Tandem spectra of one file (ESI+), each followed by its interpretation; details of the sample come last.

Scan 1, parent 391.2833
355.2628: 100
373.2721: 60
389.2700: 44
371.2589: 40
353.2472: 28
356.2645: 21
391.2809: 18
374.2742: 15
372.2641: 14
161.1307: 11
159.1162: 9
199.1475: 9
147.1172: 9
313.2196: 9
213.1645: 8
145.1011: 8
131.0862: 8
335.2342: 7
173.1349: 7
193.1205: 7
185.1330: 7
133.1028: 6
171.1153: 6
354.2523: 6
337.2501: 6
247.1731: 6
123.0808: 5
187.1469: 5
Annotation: Composition C24H39O4+; not identified further. Class: Steroids and steroid derivatives. Retention time: 4.6 min.
Peaks: 391.2809 C24H39O4+ (precursor) | 373.2721 C24H37O3+ (H2O lost) | 355.2628 C24H35O2+ (2 H2O lost) | 213.1645 C16H21+ | 199.1475 C15H19+ | 185.1330 C14H17+ | 159.1162 C12H15+ | 147.1172 C11H15+ | 145.1011 C11H13+ | 131.0862 C10H11+ | 123.0808 C8H11O+

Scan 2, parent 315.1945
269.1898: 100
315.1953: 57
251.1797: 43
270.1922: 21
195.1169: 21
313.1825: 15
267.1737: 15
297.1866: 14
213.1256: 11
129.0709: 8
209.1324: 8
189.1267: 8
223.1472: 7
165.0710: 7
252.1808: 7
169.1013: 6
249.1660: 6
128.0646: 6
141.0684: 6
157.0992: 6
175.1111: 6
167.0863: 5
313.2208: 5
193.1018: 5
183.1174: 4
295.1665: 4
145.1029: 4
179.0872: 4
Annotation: Composition C20H27O3+; not identified further. Retention time: 4.7 min.
Peaks: 315.1953 C20H27O3+ (precursor) | 297.1866 C20H25O2+ (H2O lost) | 269.1898 C19H25O+ (CH2O2 lost) | 267.1737 C19H23O+ (CH4O2 lost) | 251.1797 C19H23+ (CH2O2 + H2O lost) | 223.1472 C17H19+ (C3H8O3 lost) | 209.1324 C16H17+ | 195.1169 C15H15+ | 189.1267 C13H17O+ | 183.1174 C14H15+ | 175.1111 C12H15O+ | 169.1013 C13H13+ | 167.0863 C13H11+ | 165.0710 C13H9+ | 129.0709 C10H9+

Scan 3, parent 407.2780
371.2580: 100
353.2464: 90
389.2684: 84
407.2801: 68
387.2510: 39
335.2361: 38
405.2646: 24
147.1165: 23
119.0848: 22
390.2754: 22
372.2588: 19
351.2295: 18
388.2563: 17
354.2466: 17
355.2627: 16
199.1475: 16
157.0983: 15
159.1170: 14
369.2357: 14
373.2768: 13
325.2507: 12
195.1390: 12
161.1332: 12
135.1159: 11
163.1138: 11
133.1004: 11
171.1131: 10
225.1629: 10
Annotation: Composition C24H39O5+; not identified further. Class: Steroids and steroid derivatives. Retention time: 4.7 min.
Peaks: 407.2801 C24H39O5+ (precursor) | 390.2754 C24H38O4+• | 389.2684 C24H37O4+ (H2O lost) | 371.2580 C24H35O3+ (2 H2O lost) | 353.2464 C24H33O2+ (3 H2O lost) | 335.2361 C24H31O+ (H8O4 lost) | 199.1475 C15H19+ | 195.1390 C12H19O2+ | 161.1332 C12H17+ | 159.1170 C12H15+ | 147.1165 C11H15+ | 133.1004 C10H13+ | 119.0848 C9H11+

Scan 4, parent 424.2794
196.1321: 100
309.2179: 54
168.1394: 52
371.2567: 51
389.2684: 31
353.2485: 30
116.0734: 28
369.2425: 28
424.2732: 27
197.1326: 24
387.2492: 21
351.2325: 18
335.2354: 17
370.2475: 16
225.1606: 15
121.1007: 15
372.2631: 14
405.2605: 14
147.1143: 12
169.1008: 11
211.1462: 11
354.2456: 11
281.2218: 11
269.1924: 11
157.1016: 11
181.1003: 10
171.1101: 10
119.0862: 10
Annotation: Likely formula C22H37N3O5 ([M+H]+, ion C22H38N3O5+). Retention time: 4.7 min.
Peaks: 405.2605 C22H35N3O4+• | 389.2684 C22H35N3O3+• | 370.2475 C22H32N3O2+ (3 H2O lost) | 369.2425 C22H31N3O2+• | 353.2485 C22H31N3O+• | 351.2325 C22H29N3O+• | 309.2179 C17H29N2O3+ | 281.2218 C16H29N2O2+ | 225.1606 C12H21N2O2+ | 196.1321 C11H18NO2+ | 181.1003 C14H13+ | 169.1008 C13H13+ | 168.1394 C10H18NO+ | 157.1016 C12H13+ | 121.1007 C9H13+ | 119.0862 C9H11+

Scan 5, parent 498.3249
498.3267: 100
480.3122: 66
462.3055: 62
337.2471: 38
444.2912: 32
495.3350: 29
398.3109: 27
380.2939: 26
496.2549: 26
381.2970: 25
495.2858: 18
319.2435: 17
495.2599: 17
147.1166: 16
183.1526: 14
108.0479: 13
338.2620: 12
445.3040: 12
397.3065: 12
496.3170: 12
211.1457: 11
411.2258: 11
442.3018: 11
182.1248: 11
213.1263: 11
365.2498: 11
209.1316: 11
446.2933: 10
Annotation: Composition C27H48NO5S+; not identified further. Class: Steroids and steroid derivatives. Retention time: 4.7 min.
Peaks: 498.3267 C27H48NO5S+ (precursor) | 480.3122 C27H46NO4S+ (H2O lost) | 462.3055 C27H44NO3S+ (2 H2O lost) | 445.3040 C27H43NO2S+• | 442.3018 C24H44NO4S+ (C3H4O lost) | 398.3109 C23H44NO2S+ | 380.2939 C26H38NO+ | 319.2435 C24H31+ | 213.1263 C15H17O+ | 209.1316 C16H17+ | 147.1166 C11H15+ | 108.0479 C3H10NOS+
Possible structures for C27H47NO5S [M+H]+ (probability): 0.19 CC(CCC(=O)NCCS(C)=O)C1CCC2C3C(O)CC4CC(O)CCC4(C)C3CC(O)C12C | 0.11 CC(CCC(=O)NCCS(C)(=O)=O)C1CCC2C3C(O)CC4CC(O)CCC4(C)C3CCC12C | 0.08 CC(CCC(=O)NCCS(C)(=O)=O)C1CCC2C3CCC4CC(O)CCC4(C)C3CC(O)C12C | 0.62 other

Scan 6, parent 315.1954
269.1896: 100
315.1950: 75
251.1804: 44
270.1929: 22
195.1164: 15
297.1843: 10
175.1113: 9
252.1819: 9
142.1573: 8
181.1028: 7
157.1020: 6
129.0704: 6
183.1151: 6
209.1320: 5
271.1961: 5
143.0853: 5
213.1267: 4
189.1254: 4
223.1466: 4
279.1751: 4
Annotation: Composition C20H27O3+; not identified further. Class: Prenol lipids. Retention time: 5.0 min.
Peaks: 315.1950 C20H27O3+ (precursor) | 297.1843 C20H25O2+ (H2O lost) | 279.1751 C20H23O+ (2 H2O lost) | 269.1896 C19H25O+ (CH2O2 lost) | 251.1804 C19H23+ (CH2O2 + H2O lost) | 213.1267 C15H17O+ | 209.1320 C16H17+ | 195.1164 C15H15+ | 175.1113 C12H15O+ | 157.1020 C12H13+ | 143.0853 C11H11+ | 129.0704 C10H9+

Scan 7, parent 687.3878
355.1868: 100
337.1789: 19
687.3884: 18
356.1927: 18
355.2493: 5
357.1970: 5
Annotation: Composition C40H56NaO8+; not identified further. Retention time: 5.0 min.
Peaks: 687.3884 C40H56NaO8+ (precursor) | 355.2493 C20H35O5+ | 355.1868 C20H28NaO4+

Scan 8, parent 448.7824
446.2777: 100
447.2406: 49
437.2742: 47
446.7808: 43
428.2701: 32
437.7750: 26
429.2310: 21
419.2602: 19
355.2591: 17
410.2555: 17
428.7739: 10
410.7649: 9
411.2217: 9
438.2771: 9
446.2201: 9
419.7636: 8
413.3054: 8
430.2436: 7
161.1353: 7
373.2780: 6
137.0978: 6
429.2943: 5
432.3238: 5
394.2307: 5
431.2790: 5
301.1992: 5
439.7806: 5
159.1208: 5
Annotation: No annotation. Retention time: 5.2 min.

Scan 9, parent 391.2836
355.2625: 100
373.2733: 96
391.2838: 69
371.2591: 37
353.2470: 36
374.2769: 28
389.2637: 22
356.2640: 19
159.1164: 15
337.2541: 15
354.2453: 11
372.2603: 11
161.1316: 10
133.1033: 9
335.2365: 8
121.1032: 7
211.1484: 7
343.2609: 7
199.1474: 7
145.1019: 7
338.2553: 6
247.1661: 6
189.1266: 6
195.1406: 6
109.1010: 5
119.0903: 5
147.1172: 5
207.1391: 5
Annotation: Composition C24H39O4+; not identified further. Class: Steroids and steroid derivatives. Retention time: 5.3 min.
Peaks: 391.2838 C24H39O4+ (precursor) | 373.2733 C24H37O3+ (H2O lost) | 355.2625 C24H35O2+ (2 H2O lost) | 337.2541 C24H33O+ (3 H2O lost) | 211.1484 C16H19+ | 207.1391 C13H19O2+ | 199.1474 C15H19+ | 189.1266 C13H17O+ | 161.1316 C12H17+ | 159.1164 C12H15+ | 147.1172 C11H15+ | 145.1019 C11H13+ | 109.1010 C8H13+

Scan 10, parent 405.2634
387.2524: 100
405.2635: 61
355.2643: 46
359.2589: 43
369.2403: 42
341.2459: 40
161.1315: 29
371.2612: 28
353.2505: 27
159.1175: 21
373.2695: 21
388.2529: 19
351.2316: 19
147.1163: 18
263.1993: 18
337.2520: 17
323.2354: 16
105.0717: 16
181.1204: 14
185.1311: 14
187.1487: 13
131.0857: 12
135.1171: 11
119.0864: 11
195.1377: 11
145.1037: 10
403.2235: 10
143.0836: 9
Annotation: Composition C24H37O5+; not identified further. Retention time: 5.4 min.
Peaks: 405.2635 C24H37O5+ (precursor) | 387.2524 C24H35O4+ (H2O lost) | 359.2589 C23H35O3+ (CH2O2 lost) | 351.2316 C24H31O2+ (3 H2O lost) | 341.2459 C23H33O2+ (CH2O2 + H2O lost) | 323.2354 C23H31O+ (CH6O4 lost) | 263.1993 C17H27O2+ | 195.1377 C12H19O2+ | 187.1487 C14H19+ | 159.1175 C12H15+ | 147.1163 C11H15+ | 135.1171 C10H15+ | 131.0857 C10H11+ | 119.0864 C9H11+
Possible structures for C24H36O5 [M+H]+ (probability): 0.14 2beta,3beta-Dihydroxy-6-oxo-5alpha-chol-7-en-24-oic acid, CC(CCC(=O)O)C1CCC2C3=CC(=O)C4CC(O)C(O)CC4(C)C3CCC21C | 0.03 6,7-diketolithocholic acid, CC(CCC(=O)O)C1CCC2C3C(=O)C(=O)C4CC(O)CCC4(C)C3CCC12C | 0.83 other

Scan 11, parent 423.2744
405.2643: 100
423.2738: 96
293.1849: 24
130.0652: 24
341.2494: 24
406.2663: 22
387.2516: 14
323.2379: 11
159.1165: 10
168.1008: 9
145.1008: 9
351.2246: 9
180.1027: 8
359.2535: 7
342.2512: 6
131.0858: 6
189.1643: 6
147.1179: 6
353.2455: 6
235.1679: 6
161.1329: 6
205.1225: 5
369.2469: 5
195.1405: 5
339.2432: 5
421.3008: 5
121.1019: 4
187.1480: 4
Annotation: Composition C24H39O6+; not identified further. Retention time: 5.4 min.
Peaks: 405.2643 C24H37O5+ (H2O lost) | 387.2516 C24H35O4+ (2 H2O lost) | 341.2494 C23H33O2+ (CH6O4 lost) | 323.2379 C23H31O+ | 205.1225 C13H17O2+ | 189.1643 C14H21+ | 187.1480 C14H19+ | 161.1329 C12H17+ | 159.1165 C12H15+ | 147.1179 C11H15+ | 145.1008 C11H13+ | 131.0858 C10H11+ | 121.1019 C9H13+

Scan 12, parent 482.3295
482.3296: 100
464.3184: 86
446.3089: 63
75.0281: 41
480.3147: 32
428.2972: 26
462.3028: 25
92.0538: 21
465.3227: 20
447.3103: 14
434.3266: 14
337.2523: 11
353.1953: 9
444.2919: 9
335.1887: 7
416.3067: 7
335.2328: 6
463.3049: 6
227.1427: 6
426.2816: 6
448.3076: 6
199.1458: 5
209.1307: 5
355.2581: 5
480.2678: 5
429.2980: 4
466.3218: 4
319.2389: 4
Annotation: Likely formula C27H47NO4S ([M+H]+, ion C27H48NO4S+). Retention time: 5.4 min.
Peaks: 482.3296 C27H48NO4S+ (precursor) | 464.3184 C27H46NO3S+ (H2O lost) | 446.3089 C27H44NO2S+ (2 H2O lost) | 434.3266 C26H44NO4+ (CH4S lost) | 428.2972 C27H42NOS+ (3 H2O lost) | 337.2523 C24H33O+ | 227.1427 C16H19O+ | 92.0538 C3H10NS+
Possible structures for C27H47NO4S [M+H]+ (probability): 0.26 CSCCNC(=O)CCC(C)C1CCC2C3C(O)C(O)C4CC(O)CCC4(C)C3CCC12C | 0.11 CSCCNC(=O)CCC(C)C1CCC2C3C(O)CC4CC(O)CCC4(C)C3CC(O)C12C | 0.07 CSCCNC1CCC2(C)C(C1)CC(O)C1C2CC(O)C2(C)C(C(C)CCC(=O)O)CCC12 | 0.56 other

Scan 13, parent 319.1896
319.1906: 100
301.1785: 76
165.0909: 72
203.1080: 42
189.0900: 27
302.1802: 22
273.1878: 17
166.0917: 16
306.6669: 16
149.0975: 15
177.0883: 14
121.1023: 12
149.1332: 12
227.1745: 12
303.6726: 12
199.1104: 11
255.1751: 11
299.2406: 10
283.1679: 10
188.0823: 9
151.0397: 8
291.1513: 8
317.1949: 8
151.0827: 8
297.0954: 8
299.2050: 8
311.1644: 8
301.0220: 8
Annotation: Composition C19H27O4+; not identified further. Retention time: 5.5 min.
Peaks: 319.1906 C19H27O4+ (precursor) | 301.1785 C19H25O3+ (H2O lost) | 283.1679 C19H23O2+ (2 H2O lost) | 255.1751 C18H23O+ (CH2O2 + H2O lost) | 203.1080 C13H15O2+ | 189.0900 C12H13O2+ | 188.0823 C12H12O2+• | 165.0909 C10H13O2+ | 151.0397 C8H7O3+ | 149.1332 C11H17+ | 121.1023 C9H13+

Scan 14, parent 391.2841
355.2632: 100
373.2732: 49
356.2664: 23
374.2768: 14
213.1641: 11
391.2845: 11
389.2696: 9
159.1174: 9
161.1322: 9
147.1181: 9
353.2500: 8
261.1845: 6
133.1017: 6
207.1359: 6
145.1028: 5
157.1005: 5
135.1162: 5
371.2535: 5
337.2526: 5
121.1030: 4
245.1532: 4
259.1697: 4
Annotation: Composition C24H39O4+; not identified further. Class: Steroids and steroid derivatives. Retention time: 5.5 min.
Peaks: 391.2845 C24H39O4+ (precursor) | 373.2732 C24H37O3+ (H2O lost) | 355.2632 C24H35O2+ (2 H2O lost) | 337.2526 C24H33O+ (3 H2O lost) | 261.1845 C17H25O2+ | 259.1697 C17H23O2+ | 245.1532 C16H21O2+ | 213.1641 C16H21+ | 161.1322 C12H17+ | 159.1174 C12H15+ | 157.1005 C12H13+ | 135.1162 C10H15+ | 133.1017 C10H13+

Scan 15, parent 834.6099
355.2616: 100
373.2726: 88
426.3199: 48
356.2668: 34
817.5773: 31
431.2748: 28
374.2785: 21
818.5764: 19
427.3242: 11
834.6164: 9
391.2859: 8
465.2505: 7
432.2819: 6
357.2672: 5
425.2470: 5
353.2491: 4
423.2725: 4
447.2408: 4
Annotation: Composition C48H84NO10+; not identified further. Class: Steroids and steroid derivatives. Retention time: 5.6 min.
Peaks: 834.6164 C48H84NO10+ (precursor) | 818.5764 C47H80NO10+ (CH4 lost) | 465.2505 C25H37O8+ | 431.2748 C33H35+ | 426.3199 C24H44NO5+ | 425.2470 C30H33O2+ | 423.2725 C24H39O6+ | 391.2859 C24H39O4+ | 373.2726 C24H37O3+ | 355.2616 C24H35O2+ | 353.2491 C24H33O2+

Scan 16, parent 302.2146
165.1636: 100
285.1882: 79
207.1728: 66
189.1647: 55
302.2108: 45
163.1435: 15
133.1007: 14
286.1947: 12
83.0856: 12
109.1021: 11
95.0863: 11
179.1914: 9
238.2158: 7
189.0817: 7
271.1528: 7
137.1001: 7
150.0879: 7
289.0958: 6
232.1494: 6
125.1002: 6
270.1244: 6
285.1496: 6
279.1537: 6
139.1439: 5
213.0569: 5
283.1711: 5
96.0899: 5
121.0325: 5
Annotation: Composition C16H32NO2S+; not identified further. Retention time: 5.8 min.
Peaks: 285.1882 C16H29O2S+ (NH3 lost) | 238.2158 C15H28NO+ (CH4OS lost) | 189.1647 C14H21+ | 165.1636 C12H21+ | 133.1007 C10H13+ | 121.0325 C4H9O2S+ | 109.1021 C8H13+ | 95.0863 C7H11+ | 83.0856 C6H11+

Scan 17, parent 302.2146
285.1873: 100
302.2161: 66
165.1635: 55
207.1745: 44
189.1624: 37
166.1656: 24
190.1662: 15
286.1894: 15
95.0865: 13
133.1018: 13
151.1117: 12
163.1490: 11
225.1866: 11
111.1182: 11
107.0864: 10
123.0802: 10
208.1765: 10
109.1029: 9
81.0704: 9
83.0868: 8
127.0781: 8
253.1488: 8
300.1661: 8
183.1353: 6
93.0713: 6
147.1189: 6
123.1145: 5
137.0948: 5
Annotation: Composition C16H32NO2S+; not identified further. Retention time: 5.8 min.
Peaks: 302.2161 C16H32NO2S+ (precursor) | 285.1873 C16H29O2S+ (NH3 lost) | 207.1745 C14H23O+ (C2H9NOS lost) | 165.1635 C12H21+ | 163.1490 C12H19+ | 151.1117 C10H15O+ | 133.1018 C10H13+ | 123.0802 C8H11O+ | 107.0864 C8H11+ | 95.0865 C7H11+ | 81.0704 C6H9+

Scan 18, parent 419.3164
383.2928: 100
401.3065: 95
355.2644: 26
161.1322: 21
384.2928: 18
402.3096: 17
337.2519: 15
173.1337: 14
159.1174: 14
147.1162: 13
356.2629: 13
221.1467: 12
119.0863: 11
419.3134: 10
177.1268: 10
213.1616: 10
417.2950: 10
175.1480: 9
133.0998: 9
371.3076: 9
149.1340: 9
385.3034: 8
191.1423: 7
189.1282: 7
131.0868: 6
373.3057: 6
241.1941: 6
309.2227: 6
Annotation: Composition C26H43O4+; not identified further. Class: Steroids and steroid derivatives. Retention time: 6.4 min.
Peaks: 419.3134 C26H43O4+ (precursor) | 401.3065 C26H41O3+ (H2O lost) | 383.2928 C26H39O2+ (2 H2O lost) | 355.2644 C24H35O2+ (C2H8O2 lost) | 337.2519 C24H33O+ (C2H10O3 lost) | 241.1941 C18H25+ | 191.1423 C13H19O+ | 189.1282 C13H17O+ | 177.1268 C12H17O+ | 175.1480 C13H19+ | 173.1337 C13H17+ | 161.1322 C12H17+ | 159.1174 C12H15+ | 147.1162 C11H15+ | 119.0863 C9H11+

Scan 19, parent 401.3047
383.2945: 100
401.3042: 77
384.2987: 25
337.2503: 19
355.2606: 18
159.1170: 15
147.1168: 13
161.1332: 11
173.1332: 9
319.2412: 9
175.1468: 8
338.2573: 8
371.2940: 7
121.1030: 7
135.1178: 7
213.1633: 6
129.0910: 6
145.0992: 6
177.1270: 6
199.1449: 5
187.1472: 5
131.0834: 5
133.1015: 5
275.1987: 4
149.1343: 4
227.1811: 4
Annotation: Composition C26H41O3+; not identified further. Retention time: 6.5 min.
Peaks: 401.3042 C26H41O3+ (precursor) | 383.2945 C26H39O2+ (H2O lost) | 371.2940 C25H39O2+ (CH2O lost) | 319.2412 C24H31+ (C2H10O3 lost) | 227.1811 C17H23+ | 213.1633 C16H21+ | 187.1472 C14H19+ | 177.1270 C12H17O+ | 173.1332 C13H17+ | 161.1332 C12H17+ | 159.1170 C12H15+ | 147.1168 C11H15+ | 135.1178 C10H15+ | 133.1015 C10H13+ | 129.0910 C7H13O2+

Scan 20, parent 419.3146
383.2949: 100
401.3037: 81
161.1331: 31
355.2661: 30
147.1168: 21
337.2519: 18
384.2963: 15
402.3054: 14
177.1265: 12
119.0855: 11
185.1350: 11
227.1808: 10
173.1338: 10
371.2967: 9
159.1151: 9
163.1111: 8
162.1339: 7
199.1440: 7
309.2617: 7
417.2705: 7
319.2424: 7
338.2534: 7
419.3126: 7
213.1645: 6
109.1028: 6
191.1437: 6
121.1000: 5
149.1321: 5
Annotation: Likely formula C26H42O4 ([M+H]+, ion C26H43O4+). Retention time: 6.5 min.
Peaks: 419.3126 C26H43O4+ (precursor) | 401.3037 C26H41O3+ (H2O lost) | 383.2949 C26H39O2+ (2 H2O lost) | 371.2967 C25H39O2+ (CH4O2 lost) | 337.2519 C24H33O+ (C2H10O3 lost) | 319.2424 C24H31+ | 227.1808 C17H23+ | 213.1645 C16H21+ | 191.1437 C13H19O+ | 177.1265 C12H17O+ | 173.1338 C13H17+ | 163.1111 C11H15O+ | 161.1331 C12H17+ | 149.1321 C11H17+ | 147.1168 C11H15+ | 119.0855 C9H11+

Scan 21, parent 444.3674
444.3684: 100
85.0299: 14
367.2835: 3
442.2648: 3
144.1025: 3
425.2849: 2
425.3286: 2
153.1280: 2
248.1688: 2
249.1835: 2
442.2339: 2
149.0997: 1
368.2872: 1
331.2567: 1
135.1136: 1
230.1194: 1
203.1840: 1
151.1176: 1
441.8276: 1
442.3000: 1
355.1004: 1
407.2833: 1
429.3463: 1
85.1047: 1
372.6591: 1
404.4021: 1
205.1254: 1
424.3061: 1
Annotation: Fragments are those of a acylcarnitine. Mass fits CAR 18:0;O, C25H49NO5, as [M+H]+. Retention time: 6.5 min.
Peaks: 444.3684 C25H50NO5+ (precursor) | 367.2835 C22H39O4+ (C3H11NO lost) | 153.1280 C10H17O+ | 144.1025 C7H14NO2+

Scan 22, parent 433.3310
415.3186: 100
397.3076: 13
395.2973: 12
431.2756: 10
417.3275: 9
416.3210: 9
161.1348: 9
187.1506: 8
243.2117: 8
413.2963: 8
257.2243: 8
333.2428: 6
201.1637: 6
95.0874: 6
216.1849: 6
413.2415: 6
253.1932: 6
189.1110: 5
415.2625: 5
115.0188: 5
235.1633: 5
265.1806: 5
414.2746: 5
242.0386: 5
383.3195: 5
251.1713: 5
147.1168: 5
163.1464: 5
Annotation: Composition C27H45O4+; not identified further. Retention time: 6.6 min.
Peaks: 415.3186 C27H43O3+ (H2O lost) | 333.2428 C21H33O3+ | 265.1806 C16H25O3+ | 243.2117 C18H27+ | 201.1637 C15H21+ | 147.1168 C11H15+

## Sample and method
Organism or sample type: Mus musculus
Mass spectrometer: maXis
Preparation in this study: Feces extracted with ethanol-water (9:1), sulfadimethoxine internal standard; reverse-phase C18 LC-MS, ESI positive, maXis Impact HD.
Run details: extract: ethanol-water (9:1); method: reverse phase C18, ESI positive, maXis Impact HD; strain: FVB; health: NASH driven HCC, TGFbrko; treatment: high-fat diet; time: 5 months; antibiotics: none; material: feces
Project: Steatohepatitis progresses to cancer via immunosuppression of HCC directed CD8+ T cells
